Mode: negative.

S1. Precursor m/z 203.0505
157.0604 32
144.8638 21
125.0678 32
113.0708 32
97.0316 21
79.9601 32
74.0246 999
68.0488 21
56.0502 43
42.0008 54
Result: C7H11N2O3S-; most likely C7H12N2O3S as [M-H]-. No structure assigned. Observed at 224 s.
Chance of each structure for C7H12N2O3S [M-H]-: O=C(O)CNC(=O)C1CCSCN1 (in silico): 0.13; 2-[(2-methyl-1,3-thiazolidine-4-carbonyl)amino]acetic acid, CC1NC(C(=O)NCC(=O)O)CS1: 0.06; something else: 0.81

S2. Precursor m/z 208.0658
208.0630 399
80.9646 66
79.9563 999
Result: C7H14NO4S-; most likely C7H15NO4S as [M-H]-. No structure assigned. Observed at 224 s.

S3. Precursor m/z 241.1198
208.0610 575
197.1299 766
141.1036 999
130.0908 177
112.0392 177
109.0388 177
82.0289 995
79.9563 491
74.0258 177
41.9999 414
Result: The ion is C11H17N2O4-. Observed at 224 s.

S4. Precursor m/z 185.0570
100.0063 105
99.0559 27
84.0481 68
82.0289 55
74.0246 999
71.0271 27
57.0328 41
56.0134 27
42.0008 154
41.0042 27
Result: C7H9N2O4-; most likely C7H10N2O4 as [M-H]-. No structure assigned. Class: Carboxylic acids and derivatives. Observed at 226 s.

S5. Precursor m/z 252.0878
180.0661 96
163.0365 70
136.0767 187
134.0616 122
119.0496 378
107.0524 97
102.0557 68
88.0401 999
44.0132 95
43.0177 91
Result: N-Lactoyl-tyrosine (N-Lac-Tyr), C12H15NO5, [M-H]-, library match (level 2). SMILES O=C(O)C(Cc1ccc(O)cc1)N=C(O)C(C)O. Observed at 226 s.

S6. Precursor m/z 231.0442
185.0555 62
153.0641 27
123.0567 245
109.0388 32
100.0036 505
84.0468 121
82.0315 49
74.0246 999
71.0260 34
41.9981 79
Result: Fragments: 123.0567 C6H7N2O-, 100.0036 C3H2NO3-, 74.0246 C2H4NO2-. C8H11N2O4S-; most likely C8H12N2O4S as [M-H]-. No structure assigned. Class: Carboxylic acids and derivatives. Observed at 227 s.

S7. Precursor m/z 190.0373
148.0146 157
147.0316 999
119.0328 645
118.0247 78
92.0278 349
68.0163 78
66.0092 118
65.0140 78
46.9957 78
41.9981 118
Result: C7H4N5O2-; most likely C7H5N5O2 as [M-H]-. No structure assigned. Observed at 228 s.
Chance of each structure for C7H5N5O2 [M-H]-: 2-amino-4-oxo-1H-pteridine-6-carbaldehyde, Nc1nc(=O)c2nc(C=O)cnc2[nH]1: 0.19; 7-amino-8H-pyrazino[2,3-e][1,3]diazepine-5,9-dione, Nc1nc(=O)c2nccnc2c(=O)[nH]1: 0.09; ADG, NC(=O)C1=C2C(=O)N=C(N)N=C2N=C1: 0.04; 2-amino-7-methylpteridine-4,6-dione, CC1=NC2=NC(N)=NC(=O)C2=NC1=O: 0.04; something else: 0.64

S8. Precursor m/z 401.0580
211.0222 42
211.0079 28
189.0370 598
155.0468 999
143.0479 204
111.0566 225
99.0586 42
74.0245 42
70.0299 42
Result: The ion is C12H18N4NaO6S2-. Another ion of the same compound would help confirm this. Observed at 233 s.

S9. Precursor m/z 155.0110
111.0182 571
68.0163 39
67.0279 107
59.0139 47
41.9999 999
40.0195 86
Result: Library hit: Orotic acid; C5H4N2O4; [M-H]-; O=C(O)c1cc(O)nc(O)n1. Observed at 234 s.

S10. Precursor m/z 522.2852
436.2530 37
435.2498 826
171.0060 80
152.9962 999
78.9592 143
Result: [M-H]- of LPS 18:1, C24H46NO9P; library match, given at the level the spectrum supports. Double-bond position and branching are not determined. Observed at 236 s.

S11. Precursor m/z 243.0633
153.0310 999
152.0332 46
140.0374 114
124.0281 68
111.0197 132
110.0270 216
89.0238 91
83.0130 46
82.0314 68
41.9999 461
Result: [M-H]-, C9H12N2O6, OCC1OC(c2cnc(O)nc2O)C(O)C1O, Pseudouridine [level 2]. Observed at 237 s.

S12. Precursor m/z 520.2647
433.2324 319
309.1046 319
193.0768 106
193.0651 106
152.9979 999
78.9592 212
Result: Peaks explained: 193.0651 C14H9O-, 78.9592 O3P-. C24H43NO9P-; most likely C24H44NO9P as [M-H]-. No structure assigned. Observed at 238 s.

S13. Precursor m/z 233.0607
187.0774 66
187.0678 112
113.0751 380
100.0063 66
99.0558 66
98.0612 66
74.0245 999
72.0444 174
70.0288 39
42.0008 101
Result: C8H13N2O4S-; most likely C8H14N2O4S as [M-H]-. No structure assigned. Observed at 239 s.

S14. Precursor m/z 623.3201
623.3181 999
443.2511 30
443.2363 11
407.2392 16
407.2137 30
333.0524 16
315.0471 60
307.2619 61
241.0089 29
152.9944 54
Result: [M-H]- of LPI 20:2, C29H53O12P (rule-based lipid annotation). Double-bond position and branching are not determined. Observed at 240 s.

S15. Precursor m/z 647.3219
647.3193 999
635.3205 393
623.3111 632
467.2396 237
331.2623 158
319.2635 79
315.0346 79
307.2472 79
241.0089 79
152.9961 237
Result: Main product ions: 331.2623 C22H35O2-, 307.2472 C16H35O5-, 152.9961 C3H6O5P-. lysophosphatidylinositol; LPI 22:4; C31H53O12P; [M-H]-. Observed at 240 s.

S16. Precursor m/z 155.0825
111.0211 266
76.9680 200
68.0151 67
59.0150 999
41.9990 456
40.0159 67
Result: The ion is C7H11N2O2-. Observed at 241 s.

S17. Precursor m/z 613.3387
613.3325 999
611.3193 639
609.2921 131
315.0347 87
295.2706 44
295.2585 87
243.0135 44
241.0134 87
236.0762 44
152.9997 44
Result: Formula C29H43FN10O4 ([M-H]-), rings plus double bonds: 13. No structure assigned. Observed at 241 s.

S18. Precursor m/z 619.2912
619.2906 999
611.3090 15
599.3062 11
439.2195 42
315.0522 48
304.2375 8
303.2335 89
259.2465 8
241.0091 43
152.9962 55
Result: Lipid: LPI 20:4 (C29H49O12P, [M-H]-). The chain is known only by its carbons and double bonds. Observed at 242 s.

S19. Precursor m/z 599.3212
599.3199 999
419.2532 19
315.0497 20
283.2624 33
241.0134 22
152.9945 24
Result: Main product ions: 419.2532 C21H40O6P-, 283.2624 C18H35O2-, 152.9945 C3H6O5P-. LPI 18:0, C27H53O12P, [M-H]-; lysophosphatidylinositol by its class-specific fragments. Observed at 242 s.

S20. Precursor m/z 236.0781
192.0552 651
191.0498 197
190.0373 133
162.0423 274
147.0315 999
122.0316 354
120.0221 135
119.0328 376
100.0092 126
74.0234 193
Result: Fragment formulas: 190.0373 C7H4N5O2-, 162.0423 C6H4N5O-. The ion is C9H10N5O3-. Observed at 243 s.

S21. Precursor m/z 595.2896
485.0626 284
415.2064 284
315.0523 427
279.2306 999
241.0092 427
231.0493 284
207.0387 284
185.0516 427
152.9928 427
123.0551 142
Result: LPI 18:2, C27H49O12P, [M-H]-; lysophosphatidylinositol by its class-specific fragments. Observed at 243 s.

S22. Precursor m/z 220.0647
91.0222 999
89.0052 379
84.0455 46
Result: Peaks explained: 91.0222 C3H7OS-, 89.0052 C3H5OS-, 84.0455 C4H6NO-. C8H14NO4S-; most likely C8H15NO4S as [M-H]-. No structure assigned. Observed at 243 s.
Chance of each structure for C8H15NO4S [M-H]-: N-Acetyl-S- (3-hydroxypropyl)-cysteine, CC(=O)NC(CSCCCO)C(=O)O: 0.45; N-Acetyl-S-(2-hydroxypropyl)-cysteine, CC(=O)NC(CSCC(C)O)C(=O)O: 0.19; something else: 0.36

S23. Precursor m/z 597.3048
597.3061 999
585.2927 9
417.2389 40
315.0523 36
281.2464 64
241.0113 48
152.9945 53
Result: Main product ions: 281.2464 C18H33O2-, 152.9945 C3H6O5P-. Fragments are those of a lysophosphatidylinositol. Mass fits LPI 18:1, C27H51O12P, as [M-H]-. Observed at 244 s.

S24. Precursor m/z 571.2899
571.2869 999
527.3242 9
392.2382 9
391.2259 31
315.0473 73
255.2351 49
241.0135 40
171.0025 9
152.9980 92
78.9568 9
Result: lysophosphatidylinositol; LPI 16:0; C25H49O12P; [M-H]-. Observed at 246 s.

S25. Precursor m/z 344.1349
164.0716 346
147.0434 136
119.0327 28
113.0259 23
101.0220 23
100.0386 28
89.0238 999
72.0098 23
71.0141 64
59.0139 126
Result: The ion is C15H22NO8-. Observed at 247 s.
Chance of each structure for C15H23NO8 [M-H]-: NC(Cc1ccccc1)C(=O)OC(O)C(O)C(O)C(O)C(O)CO: 0.34; O=C(O)C(Cc1ccccc1)NC(O)C(O)C(O)C(O)C(O)CO: 0.08; something else: 0.58

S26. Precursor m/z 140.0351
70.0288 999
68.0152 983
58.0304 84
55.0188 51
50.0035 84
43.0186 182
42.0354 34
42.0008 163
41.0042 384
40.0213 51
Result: C6H6NO3-; most likely C6H7NO3 as [M-H]-. No structure assigned. Observed at 251 s.

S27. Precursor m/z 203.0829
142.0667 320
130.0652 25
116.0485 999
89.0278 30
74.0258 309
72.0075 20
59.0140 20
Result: [M-H]-, C11H12N2O2, NC(Cc1c[nH]c2ccccc12)C(=O)O, Tryptophan [level 2]. Observed at 252 s.

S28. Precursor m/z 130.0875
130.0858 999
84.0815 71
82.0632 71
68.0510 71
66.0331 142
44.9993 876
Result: Fragment formulas: 68.0510 C4H6N-, 44.9993 CHO2-. The ion is C6H12NO2-. Observed at 263 s.

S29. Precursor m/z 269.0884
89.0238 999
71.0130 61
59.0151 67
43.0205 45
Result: Fragment formulas: 89.0238 C3H5O3-, 71.0130 C3H3O2-, 59.0151 C2H3O2-. The ion is C9H17O9-. Observed at 266 s.

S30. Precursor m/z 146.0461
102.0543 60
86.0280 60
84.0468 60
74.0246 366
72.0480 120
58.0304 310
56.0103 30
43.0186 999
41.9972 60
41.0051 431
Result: The ion is C5H8NO4-. Possibly formed in the source. Observed at 268 s.

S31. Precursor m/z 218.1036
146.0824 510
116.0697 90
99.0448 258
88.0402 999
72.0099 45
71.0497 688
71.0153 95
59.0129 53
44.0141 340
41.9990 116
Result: Fragments: 146.0824 C6H12NO3-, 88.0402 C3H6NO2-, 71.0497 C4H7O-, 44.0141 CH2NO-. pantothenic acid, C9H17NO5, [M-H]-, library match (level 2). SMILES CC(C)(CO)C(O)C(=O)NCCC(=O)O. Observed at 269 s.

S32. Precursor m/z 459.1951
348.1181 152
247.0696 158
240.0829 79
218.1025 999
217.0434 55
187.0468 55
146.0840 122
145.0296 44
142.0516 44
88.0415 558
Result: The ion is C18H32N2NaO10-. Another ion of the same compound would help confirm this. Observed at 273 s.

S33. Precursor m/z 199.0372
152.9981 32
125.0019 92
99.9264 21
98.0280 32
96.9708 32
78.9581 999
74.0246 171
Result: C5H12O6P-; most likely C5H13O6P as [M-H]-. No structure assigned. Observed at 274 s.
Chance of each structure for C5H13O6P [M-H]-: 2,3-dihydroxypropyl ethyl hydrogen phosphate, CCOP(=O)(O)OCC(O)CO: 0.29; 1,3-dihydroxypropan-2-yl ethyl hydrogen phosphate, CCOP(=O)(O)OC(CO)CO: 0.26; something else: 0.45

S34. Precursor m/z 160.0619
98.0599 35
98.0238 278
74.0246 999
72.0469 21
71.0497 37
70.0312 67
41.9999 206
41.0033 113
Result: [M-H]- of C6H11NO4; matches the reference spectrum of CC(=O)NC(C(=O)O)C(C)O. Observed at 276 s.

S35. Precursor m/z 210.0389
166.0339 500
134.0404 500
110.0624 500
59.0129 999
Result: The ion is C7H9NNaO5-. Another ion of the same compound would help confirm this. Observed at 282 s.

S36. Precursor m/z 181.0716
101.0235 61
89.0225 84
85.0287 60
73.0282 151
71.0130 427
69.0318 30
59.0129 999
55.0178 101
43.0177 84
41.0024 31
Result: Fragments: 73.0282 C3H5O2-, 71.0130 C3H3O2-, 59.0129 C2H3O2-. Level 3: C6H14O6 | [M-H]- | Mannitol or isomer | OCC(O)C(O)C(O)C(O)CO. Observed at 288 s.

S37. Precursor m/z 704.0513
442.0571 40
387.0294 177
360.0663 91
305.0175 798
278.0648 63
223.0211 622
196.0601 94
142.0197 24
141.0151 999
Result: Formula only (level 4): C18H22F3N3O23, [M-H]-. Observed at 304 s.

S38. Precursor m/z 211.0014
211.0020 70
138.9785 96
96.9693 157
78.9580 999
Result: C5H8O7P-; most likely C5H9O7P as [M-H]-. No structure assigned. Observed at 334 s.

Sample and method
Organism: Homo sapiens
Mass spectrometer: ABI Sciex 6600 TripleTOF
Genotype: circLARP2 knockout
Strain: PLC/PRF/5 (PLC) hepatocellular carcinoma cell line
Material: Cultured cells
Run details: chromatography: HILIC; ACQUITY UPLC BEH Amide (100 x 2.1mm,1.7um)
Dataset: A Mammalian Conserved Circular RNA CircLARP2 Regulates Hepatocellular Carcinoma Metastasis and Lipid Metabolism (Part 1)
